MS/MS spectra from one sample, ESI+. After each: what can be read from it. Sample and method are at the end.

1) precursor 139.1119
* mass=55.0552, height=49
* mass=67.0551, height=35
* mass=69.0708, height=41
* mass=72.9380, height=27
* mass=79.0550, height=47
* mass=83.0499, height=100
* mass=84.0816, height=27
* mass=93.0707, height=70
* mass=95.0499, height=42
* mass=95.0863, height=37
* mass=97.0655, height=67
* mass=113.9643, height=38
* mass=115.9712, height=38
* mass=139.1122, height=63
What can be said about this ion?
The ion is best explained as C9H15O+. Observed at 0.2 min.
Fragment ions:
  139.1122 = C9H15O+ (precursor)
  97.0655 = C6H9O+ loss of C3H6
  95.0863 = C7H11+ loss of C2H4O
  95.0499 = C6H7O+ loss of C3H8
  93.0707 = C7H9+ loss of C2H6O
  83.0499 = C5H7O+ loss of C4H8
  79.0550 = C6H7+ loss of C3H8O
  69.0708 = C5H9+ loss of C4H6O
  67.0551 = C5H7+ loss of C4H8O
  55.0552 = C4H7+ loss of C5H8O

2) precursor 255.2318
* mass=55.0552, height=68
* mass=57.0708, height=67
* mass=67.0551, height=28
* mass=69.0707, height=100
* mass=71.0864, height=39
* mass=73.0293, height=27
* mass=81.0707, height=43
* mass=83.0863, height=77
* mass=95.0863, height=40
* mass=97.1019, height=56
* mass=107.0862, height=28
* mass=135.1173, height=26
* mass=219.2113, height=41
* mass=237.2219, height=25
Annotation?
The ion is C16H31O2+. Likely class: Fatty Acyls. Observed at 0.1 min.
Fragment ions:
  237.2219 = C16H29O+ loss of H2O
  219.2113 = C16H27+ loss of 2 H2O
  135.1173 = C10H15+
  107.0862 = C8H11+
  97.1019 = C7H13+
  95.0863 = C7H11+
  83.0863 = C6H11+
  81.0707 = C6H9+
  73.0293 = C3H5O2+
  71.0864 = C5H11+
  69.0707 = C5H9+
  67.0551 = C5H7+
  57.0708 = C4H9+
  55.0552 = C4H7+

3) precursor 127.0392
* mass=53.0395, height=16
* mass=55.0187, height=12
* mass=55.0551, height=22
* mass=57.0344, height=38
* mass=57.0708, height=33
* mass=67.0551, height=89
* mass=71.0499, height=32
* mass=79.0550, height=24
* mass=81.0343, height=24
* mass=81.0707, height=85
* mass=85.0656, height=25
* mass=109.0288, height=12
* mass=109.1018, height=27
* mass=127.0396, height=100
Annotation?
The ion is C6H7O3+. Observed at 0.2 min.
Fragment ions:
  127.0396 = C6H7O3+ (precursor)
  109.0288 = C6H5O2+ loss of H2O
  81.0343 = C5H5O+ loss of CH2O2
  71.0499 = C4H7O+ loss of C2O2
  57.0344 = C3H5O+ loss of C3H2O2
  55.0551 = C4H7+ loss of C2O3
  55.0187 = C3H3O+ loss of C3H4O2
  53.0395 = C4H5+ loss of C2H2O3

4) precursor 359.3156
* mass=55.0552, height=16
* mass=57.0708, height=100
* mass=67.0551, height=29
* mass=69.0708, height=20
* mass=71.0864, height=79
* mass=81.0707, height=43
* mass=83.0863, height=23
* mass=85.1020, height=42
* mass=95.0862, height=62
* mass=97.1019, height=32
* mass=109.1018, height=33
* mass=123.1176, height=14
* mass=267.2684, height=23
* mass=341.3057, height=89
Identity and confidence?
[M+H]+ of MG 18:0, C21H42O4; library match, given at the level the spectrum supports. Class: monoacylglycerol. Observed at 0.2 min.
Fragment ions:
  341.3057 = C21H41O3+ loss of H2O
  123.1176 = C9H15+
  109.1018 = C8H13+
  97.1019 = C7H13+
  95.0862 = C7H11+
  85.1020 = C6H13+
  83.0863 = C6H11+
  81.0707 = C6H9+
  71.0864 = C5H11+
  69.0708 = C5H9+
  67.0551 = C5H7+
  57.0708 = C4H9+
  55.0552 = C4H7+

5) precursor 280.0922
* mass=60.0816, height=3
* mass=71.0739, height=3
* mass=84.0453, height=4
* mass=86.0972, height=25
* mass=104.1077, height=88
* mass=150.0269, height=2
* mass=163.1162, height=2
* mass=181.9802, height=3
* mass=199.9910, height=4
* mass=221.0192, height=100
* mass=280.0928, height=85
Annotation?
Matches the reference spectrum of Glycero-3-phosphocholine. Formula C8H20NO6P, ion [M+Na]+, structure C[N+](C)(C)CCOP(=O)([O-])OCC(O)CO. Compound class: Lipids and lipid-like molecules / Glycerophospholipids. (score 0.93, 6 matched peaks). Observed at 0.4 min.
Fragment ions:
  280.0928 = C8H20NNaO6P+ (precursor)
  221.0192 = C5H11NaO6P+ from *CCOP(=O)([O-])OCC(O)CO
  104.1077 = C5H14NO+ choline
  86.0972 = C5H12N+
  60.0816 = C3H10N+ protonated trimethylamine

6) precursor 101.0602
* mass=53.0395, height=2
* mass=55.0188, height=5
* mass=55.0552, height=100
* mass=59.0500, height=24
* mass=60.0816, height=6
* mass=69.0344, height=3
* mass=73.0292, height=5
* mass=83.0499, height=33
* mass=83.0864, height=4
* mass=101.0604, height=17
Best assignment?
Ion C5H9O2+, likely [M+H]+ of C5H8O2; structure open. Likely class: Lactones. Observed at 0.2 min.
Chance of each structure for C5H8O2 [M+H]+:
  5-valerolactone, O=C1CCCCO1 (0.48)
  pent-2-enoic acid, CCC=CC(=O)O (0.09)
  4-ethyloxetan-2-one, CCC1CC(=O)O1 (0.05)
  none of these (0.38)
Fragment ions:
  101.0604 = C5H9O2+ (precursor)
  83.0499 = C5H7O+ loss of H2O
  73.0292 = C3H5O2+ loss of C2H4
  59.0500 = C3H7O+ loss of C2H2O
  55.0552 = C4H7+ loss of CH2O2
  55.0188 = C3H3O+ loss of C2H6O

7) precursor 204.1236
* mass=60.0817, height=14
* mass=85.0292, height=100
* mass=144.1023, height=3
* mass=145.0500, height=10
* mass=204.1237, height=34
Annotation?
The ion is C9H18NO4+. Likely class: Carboxylic acids and derivatives. Observed at 0.3 min.
Fragment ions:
  204.1237 = C9H18NO4+ (precursor)
  145.0500 = C6H9O4+ loss of C3H9N
  85.0292 = C4H5O2+
  60.0817 = C3H10N+

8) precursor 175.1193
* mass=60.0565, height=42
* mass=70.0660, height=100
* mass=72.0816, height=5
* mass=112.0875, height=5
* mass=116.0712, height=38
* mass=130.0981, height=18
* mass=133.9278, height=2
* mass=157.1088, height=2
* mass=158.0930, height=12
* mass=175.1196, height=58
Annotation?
C6H14N4O2, seen as [M+H]+. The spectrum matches Arginine, N=C(N)NCCCC(N)C(=O)O (MSI level 2). (Organic acids and derivatives / Carboxylic acids and derivatives). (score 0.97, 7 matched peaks). Observed at 0.4 min.
Fragment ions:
  175.1196 = C6H15N4O2+ (precursor)
  158.0930 = C6H12N3O2+ loss of NH3
  130.0981 = C5H12N3O+ loss of CH3NO
  116.0712 = C5H10NO2+ from *CCCC(N)C(=O)O
  112.0875 = C5H10N3+ loss of CH5NO2
  72.0816 = C4H10N+
  70.0660 = C4H8N+

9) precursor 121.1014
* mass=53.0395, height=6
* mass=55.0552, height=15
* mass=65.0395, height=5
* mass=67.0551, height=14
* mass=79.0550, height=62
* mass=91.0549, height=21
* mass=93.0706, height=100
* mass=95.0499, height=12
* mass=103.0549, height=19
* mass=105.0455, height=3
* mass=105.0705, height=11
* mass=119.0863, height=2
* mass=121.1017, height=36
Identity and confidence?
The ion is C9H13+. Observed at 0.1 min.
Fragment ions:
  121.1017 = C9H13+ (precursor)
  105.0705 = C8H9+ loss of CH4
  93.0706 = C7H9+ loss of C2H4
  91.0549 = C7H7+ loss of C2H6
  79.0550 = C6H7+ loss of C3H6
  67.0551 = C5H7+ loss of C4H6
  65.0395 = C5H5+ loss of C4H8
  55.0552 = C4H7+ loss of C5H6
  53.0395 = C4H5+ loss of C5H8

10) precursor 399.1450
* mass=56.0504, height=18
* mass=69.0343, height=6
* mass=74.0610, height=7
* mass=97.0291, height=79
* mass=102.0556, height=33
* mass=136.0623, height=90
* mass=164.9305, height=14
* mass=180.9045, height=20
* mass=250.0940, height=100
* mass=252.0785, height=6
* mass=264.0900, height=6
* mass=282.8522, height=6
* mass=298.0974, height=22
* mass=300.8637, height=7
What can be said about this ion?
[M]+ of S-adenosyl-L-methionine (C15H23N6O5S); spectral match. C[S+](CCC(N)C(=O)O)CC1OC(n2cnc3c(N)ncnc32)C(O)C1O. (5-deoxyribonucleosides). Observed at 0.3 min.
Fragment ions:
  298.0974 = C11H16N5O3S+
  264.0900 = C14H10N5O+
  250.0940 = C10H12N5O3+ from *CC1OC(n2cnc3c(N)ncnc32)C(O)C1O
  102.0556 = C4H8NO2+ from *CCC(N)C(=O)O
  97.0291 = C5H5O2+
  74.0610 = C3H8NO+
  69.0343 = C4H5O+
  56.0504 = C3H6N+

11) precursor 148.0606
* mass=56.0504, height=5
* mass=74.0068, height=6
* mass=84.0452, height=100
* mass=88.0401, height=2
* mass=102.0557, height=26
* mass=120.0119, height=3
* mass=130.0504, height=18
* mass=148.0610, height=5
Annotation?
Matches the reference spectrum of glutamic acid. Formula C5H9NO4, ion [M+H]+, structure NC(CCC(=O)O)C(=O)O. Belongs to Organic acids and derivatives > Carboxylic acids and derivatives. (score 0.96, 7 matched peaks). Observed at 0.4 min.
Fragment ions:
  148.0610 = C5H10NO4+ (precursor)
  130.0504 = C5H8NO3+ loss of H2O
  102.0557 = C4H8NO2+ loss of CH2O2
  84.0452 = C4H6NO+ loss of CH2O2 + H2O
  56.0504 = C3H6N+ loss of C2H4O4

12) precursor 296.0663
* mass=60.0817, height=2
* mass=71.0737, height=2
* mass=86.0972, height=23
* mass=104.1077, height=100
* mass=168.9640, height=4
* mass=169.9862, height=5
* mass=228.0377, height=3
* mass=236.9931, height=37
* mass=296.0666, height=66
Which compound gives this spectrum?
C8H20NO6P, seen as [M+K]+; assigned to Glycero-3-phosphocholine, C[N+](C)(C)CCOP(=O)([O-])OCC(O)CO. Likely class: Glycerophospholipids. Observed at 0.2 min.
Chance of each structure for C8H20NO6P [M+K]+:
  Glycero-3-phosphocholine, C[N+](C)(C)CCOP(=O)([O-])OCC(O)CO (0.95)
  none of these (0.05)
Fragment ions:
  296.0666 = C8H20KNO6P+ (precursor)
  236.9931 = C5H11KO6P+ from *CCOP(=O)([O-])OCC(O)CO
  104.1077 = C5H14NO+ choline
  86.0972 = C5H12N+

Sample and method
Species: Mus musculus
Instrument: Q Exactive Plus
Latitude and longitude as deposited: 35.19 N, 97.44 W
Method: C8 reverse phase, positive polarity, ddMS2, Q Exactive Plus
Material: lung tissue
Health: healthy
Extract: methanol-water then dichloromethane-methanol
Treatment: uninfected control
Dataset: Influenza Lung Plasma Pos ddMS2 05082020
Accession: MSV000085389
